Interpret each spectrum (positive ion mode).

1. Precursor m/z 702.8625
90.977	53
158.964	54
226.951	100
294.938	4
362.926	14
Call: No annotation. Observed at 711 s.

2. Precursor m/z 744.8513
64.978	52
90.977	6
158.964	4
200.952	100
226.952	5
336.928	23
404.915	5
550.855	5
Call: Unknown. Observed at 712 s.

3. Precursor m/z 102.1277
57.070	2	C4H9+ (loss of C2H7N)
58.066	4	C3H8N+ (loss of C3H8)
59.061	1
60.056	1
60.081	15	C3H10N+ (loss of C3H6)
72.081	2	C4H10N+ (loss of C2H6)
74.097	11	C4H12N+ (loss of C2H4)
102.128	100	C6H16N+ precursor
Call: The ion is C6H16N+. Observed at 708 s.

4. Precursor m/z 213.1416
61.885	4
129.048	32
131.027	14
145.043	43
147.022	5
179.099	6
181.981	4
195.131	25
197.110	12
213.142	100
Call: No confident match or formula. Observed at 710 s.

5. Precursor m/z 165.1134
59.061	12	C2H7N2+
66.034	6	C4H4N+ (loss of C4H9N3)
83.060	75	C4H7N2+ (loss of C4H6N2)
107.060	64	C6H7N2+ (loss of C2H6N2)
124.087	57	C6H10N3+ (loss of C2H3N)
125.071	2
141.986	3
148.087	99	C8H10N3+ (loss of NH3)
165.113	100	C8H13N4+ precursor
Call: The ion is C8H13N4+. Observed at 708 s.

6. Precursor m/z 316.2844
57.071	3
70.065	5	C4H8N+
87.044	82	C4H7O2+
88.076	13	C4H10NO+
102.091	5	C5H12NO+
164.008	3
191.149	3
230.248	6	C14H32NO+ (loss of C4H6O2)
256.264	59	C16H34NO+ (loss of C2H4O2)
316.284	100	C18H38NO3+ precursor
Call: Likely formula C18H37NO3 ([M+H]+, ion C18H38NO3+). Observed at 713 s.
Chance of each structure for C18H37NO3 [M+H]+: 2-[dodecyl(2-hydroxyethyl)amino]ethyl acetate, CCCCCCCCCCCCN(CCO)CCOC(C)=O 0.57; something else 0.43

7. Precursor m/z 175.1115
61.924	2
105.070	16	C8H9+ (loss of C4H6O)
119.049	5	C8H7O+ (loss of C4H8)
119.086	17	C9H11+ (loss of C3H4O)
129.069	3	C10H9+ (loss of C2H6O)
133.101	8	C10H13+ (loss of C2H2O)
142.078	10	C11H10+•
147.117	5	C11H15+ (loss of CO)
157.101	36	C12H13+ (loss of H2O)
175.112	100	C12H15O+ precursor
Call: The ion is C12H15O+. Observed at 569 s.

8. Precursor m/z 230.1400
74.097	2	C4H12N+
82.065	1
107.060	2	C6H7N2+
124.087	4	C6H10N3+
148.087	27	C8H10N3+ (loss of C4H6N2)
149.082	1
172.086	2	C10H10N3+ (loss of C2H6N2)
189.113	8	C10H13N4+ (loss of C2H3N)
213.112	1
230.140	100	C12H16N5+ precursor
Call: The ion is C12H16N5+. Observed at 708 s.

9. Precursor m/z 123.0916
64.928	1
72.937	1
82.065	2	C5H8N+ (loss of C2H3N)
83.060	1	C4H7N2+ (loss of C3H4)
123.092	100	C7H11N2+ precursor
Call: The ion is C7H11N2+. Observed at 706 s.

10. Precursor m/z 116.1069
52.931	3
74.060	9	C3H8NO+ (loss of C3H6)
74.097	100	C4H12N+ (loss of C2H2O)
116.107	65	C6H14NO+ precursor
Call: The ion is C6H14NO+. Observed at 691 s.

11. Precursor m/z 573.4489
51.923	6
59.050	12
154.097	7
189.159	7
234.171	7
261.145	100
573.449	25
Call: No annotation. Observed at 595 s.

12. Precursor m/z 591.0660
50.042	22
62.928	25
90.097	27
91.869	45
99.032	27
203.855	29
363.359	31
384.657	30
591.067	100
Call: No annotation. Observed at 596 s.

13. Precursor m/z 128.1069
55.055	17	C4H7+ (loss of C3H7NO)
58.066	26	C3H8N+ (loss of C4H6O)
72.081	2
83.086	68	C6H11+ (loss of CH3NO)
85.076	2
86.060	97	C4H8NO+ (loss of C3H6)
86.097	4
128.107	100	C7H14NO+ precursor
Call: Likely formula C7H13NO ([M+H]+, ion C7H14NO+). Observed at 709 s.

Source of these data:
Acquired on: Q Exactive
Run type: blank
Method: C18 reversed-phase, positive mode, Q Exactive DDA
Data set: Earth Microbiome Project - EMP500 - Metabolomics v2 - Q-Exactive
